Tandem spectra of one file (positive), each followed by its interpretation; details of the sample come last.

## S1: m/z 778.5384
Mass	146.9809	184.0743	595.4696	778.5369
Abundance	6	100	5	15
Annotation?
Lipid PC 36:6 (C44H76NO8P, [M+H]+); chains and positions are not fixed. RT 689 s.

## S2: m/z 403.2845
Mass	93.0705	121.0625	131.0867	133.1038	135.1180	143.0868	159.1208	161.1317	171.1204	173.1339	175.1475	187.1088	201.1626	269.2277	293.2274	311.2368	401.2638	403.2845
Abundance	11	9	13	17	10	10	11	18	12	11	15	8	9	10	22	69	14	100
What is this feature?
Composition C25H39O4+; not identified further. RT 572 s.

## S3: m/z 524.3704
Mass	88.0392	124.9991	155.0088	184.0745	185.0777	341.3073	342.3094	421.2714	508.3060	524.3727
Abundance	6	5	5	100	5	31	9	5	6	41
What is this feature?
Peaks explained: 341.3073 C21H41O3+, 184.0745 C5H15NO4P+, 88.0392 C3H6NO2+. Composition C26H55NO7P+; not identified further. Class: Glycerophospholipids. RT 538 s.

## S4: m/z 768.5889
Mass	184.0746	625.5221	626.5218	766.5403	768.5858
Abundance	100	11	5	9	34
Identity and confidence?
Level 3: PC O-36:4 | C44H82NO7P | [M+H]+. RT 697 s.

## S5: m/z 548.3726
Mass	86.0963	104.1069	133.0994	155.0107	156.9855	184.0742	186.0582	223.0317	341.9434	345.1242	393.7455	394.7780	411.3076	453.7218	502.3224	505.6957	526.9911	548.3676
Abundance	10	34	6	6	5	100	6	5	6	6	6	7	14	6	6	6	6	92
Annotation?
Fragments are those of a lysophosphatidylcholine. Mass fits LPC 20:2, C28H54NO7P, as [M+H]+. RT 523 s.

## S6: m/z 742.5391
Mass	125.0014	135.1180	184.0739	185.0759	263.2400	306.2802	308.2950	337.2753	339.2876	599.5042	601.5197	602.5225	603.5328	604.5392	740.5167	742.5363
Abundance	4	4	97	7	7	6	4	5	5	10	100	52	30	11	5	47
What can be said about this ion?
Composition C41H77NO8P+; not identified further. RT 693 s.

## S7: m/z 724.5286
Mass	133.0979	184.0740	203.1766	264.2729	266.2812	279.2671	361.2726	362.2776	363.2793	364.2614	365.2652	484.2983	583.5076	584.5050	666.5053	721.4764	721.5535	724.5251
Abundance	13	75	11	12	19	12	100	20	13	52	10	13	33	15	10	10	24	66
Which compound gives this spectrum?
Composition C41H75NO7P+; not identified further. Class: Glycerophospholipids. RT 694 s.

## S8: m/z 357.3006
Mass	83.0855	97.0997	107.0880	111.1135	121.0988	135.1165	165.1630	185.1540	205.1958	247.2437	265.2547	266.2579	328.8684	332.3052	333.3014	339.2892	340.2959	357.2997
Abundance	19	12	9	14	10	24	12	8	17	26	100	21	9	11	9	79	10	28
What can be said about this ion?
Tentative: MG 18:1 (C21H40O4, [M+H]+). Double-bond position and branching are not determined. (monoacylglycerol). RT 616 s.

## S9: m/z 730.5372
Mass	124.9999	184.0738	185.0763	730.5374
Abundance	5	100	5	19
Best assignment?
PC 32:2, C40H76NO8P, [M+H]+; phosphatidylcholine by its class-specific fragments. RT 622 s.

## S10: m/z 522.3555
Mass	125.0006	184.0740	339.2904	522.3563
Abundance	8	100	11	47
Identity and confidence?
Composition C26H53NO7P+; not identified further. Class: Glycerophospholipids. RT 503 s.

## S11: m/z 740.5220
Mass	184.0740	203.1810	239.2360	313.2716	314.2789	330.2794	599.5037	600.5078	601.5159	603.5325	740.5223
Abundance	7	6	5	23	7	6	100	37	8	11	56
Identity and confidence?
Composition C41H75NO8P+; not identified further. Class: Glycerophospholipids. RT 630 s.

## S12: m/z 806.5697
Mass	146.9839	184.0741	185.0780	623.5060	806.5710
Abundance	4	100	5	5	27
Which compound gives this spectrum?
C46H81NO8P+; most likely C46H80NO8P as [M+H]+. No structure assigned. Class: Glycerophospholipids. RT 669 s.

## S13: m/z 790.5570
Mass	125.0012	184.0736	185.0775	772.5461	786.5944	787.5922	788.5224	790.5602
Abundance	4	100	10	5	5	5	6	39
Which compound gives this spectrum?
C42H81NO10P+; most likely C42H80NO10P as [M+H]+. No structure assigned. RT 659 s.

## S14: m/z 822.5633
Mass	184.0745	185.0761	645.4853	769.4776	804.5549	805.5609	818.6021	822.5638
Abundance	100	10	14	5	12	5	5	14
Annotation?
Peaks explained: 804.5549 C46H79NO8P+, 184.0745 C5H15NO4P+. Lipid PC 38:6;O (C46H80NO9P, [M+H]+); chains and positions are not fixed. RT 696 s.

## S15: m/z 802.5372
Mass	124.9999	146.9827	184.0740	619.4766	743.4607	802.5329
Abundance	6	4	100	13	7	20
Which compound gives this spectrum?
Composition C44H78NNaO8P+; not identified further. Class: Glycerophospholipids. RT 643 s.

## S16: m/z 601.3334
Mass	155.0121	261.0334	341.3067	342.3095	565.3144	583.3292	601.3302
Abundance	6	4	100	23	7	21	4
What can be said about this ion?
Lipid LPI 18:0 (C27H53O12P, [M+H]+); chains and positions are not fixed. RT 533 s.

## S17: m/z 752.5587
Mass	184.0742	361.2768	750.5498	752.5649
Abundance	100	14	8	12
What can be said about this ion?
Composition C43H79NO7P+; not identified further. Class: Glycerophospholipids. RT 708 s.

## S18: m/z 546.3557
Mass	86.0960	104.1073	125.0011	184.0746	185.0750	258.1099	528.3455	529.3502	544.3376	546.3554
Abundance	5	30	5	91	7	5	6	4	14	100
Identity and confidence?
Level 3: LPC 20:3 | C28H52NO7P | [M+H]+. RT 499 s.

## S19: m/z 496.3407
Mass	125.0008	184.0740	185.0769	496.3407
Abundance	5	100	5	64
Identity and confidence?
Composition C24H51NO7P+; not identified further. Class: Glycerophospholipids. RT 487 s.

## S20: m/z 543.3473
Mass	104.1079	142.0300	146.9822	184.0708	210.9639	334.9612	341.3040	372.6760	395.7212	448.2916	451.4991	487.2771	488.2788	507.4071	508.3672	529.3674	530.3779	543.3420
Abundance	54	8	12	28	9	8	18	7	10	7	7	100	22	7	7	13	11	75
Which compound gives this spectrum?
No confident match or formula. RT 546 s.

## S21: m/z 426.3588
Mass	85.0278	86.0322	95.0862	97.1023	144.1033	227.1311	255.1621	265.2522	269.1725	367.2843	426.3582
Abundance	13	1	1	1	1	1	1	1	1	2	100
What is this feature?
Composition C25H48NO4+; not identified further. Class: Fatty Acyls. RT 533 s.

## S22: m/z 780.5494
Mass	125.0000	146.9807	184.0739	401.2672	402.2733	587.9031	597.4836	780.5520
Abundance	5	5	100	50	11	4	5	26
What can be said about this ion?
C44H79NO8P+; most likely C44H78NO8P as [M+H]+. No structure assigned. Class: Glycerophospholipids. RT 576 s.

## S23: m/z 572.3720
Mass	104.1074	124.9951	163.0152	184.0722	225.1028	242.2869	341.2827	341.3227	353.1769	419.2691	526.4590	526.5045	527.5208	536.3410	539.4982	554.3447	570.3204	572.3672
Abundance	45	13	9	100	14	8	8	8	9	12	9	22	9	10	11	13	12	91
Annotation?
lysophosphatidylcholine; LPC 22:4; C30H54NO7P; [M+H]+. RT 518 s.

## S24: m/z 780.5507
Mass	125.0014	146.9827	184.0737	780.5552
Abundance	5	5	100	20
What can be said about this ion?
C44H79NO8P+; most likely C44H78NO8P as [M+H]+. No structure assigned. Class: Glycerophospholipids. RT 618 s.

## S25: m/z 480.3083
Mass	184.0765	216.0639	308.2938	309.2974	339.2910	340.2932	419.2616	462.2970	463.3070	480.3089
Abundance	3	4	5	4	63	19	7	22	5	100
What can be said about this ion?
Composition C23H47NO7P+; not identified further. Class: Glycerophospholipids. RT 504 s.

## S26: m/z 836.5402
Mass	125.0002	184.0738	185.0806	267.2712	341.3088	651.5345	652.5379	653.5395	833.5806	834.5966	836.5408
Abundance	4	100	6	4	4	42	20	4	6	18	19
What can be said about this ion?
PS 40:6, C46H78NO10P, [M+H]+; phosphatidylserine by its class-specific fragments. RT 666 s.

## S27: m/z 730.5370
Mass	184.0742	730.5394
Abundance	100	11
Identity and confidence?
C40H77NO8P+; most likely C40H76NO8P as [M+H]+. No structure assigned. Class: Glycerophospholipids. RT 653 s.

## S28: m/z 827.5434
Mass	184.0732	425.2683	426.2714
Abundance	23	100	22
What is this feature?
Composition C50H76NaO8+; not identified further. RT 573 s.

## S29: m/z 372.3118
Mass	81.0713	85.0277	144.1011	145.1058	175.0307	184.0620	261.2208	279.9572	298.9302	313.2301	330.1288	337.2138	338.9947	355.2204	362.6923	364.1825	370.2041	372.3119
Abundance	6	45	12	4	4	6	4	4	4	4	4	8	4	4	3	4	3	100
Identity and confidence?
Composition C21H42NO4+; not identified further. RT 474 s.

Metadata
Source: Mus musculus
Instrument: Bruker impact HD (Q-TOF)
Preparation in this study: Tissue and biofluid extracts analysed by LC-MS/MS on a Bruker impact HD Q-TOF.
Time: embryonic day 17.5
Treatment: saline (vehicle control)
Material: fetal liver
Title: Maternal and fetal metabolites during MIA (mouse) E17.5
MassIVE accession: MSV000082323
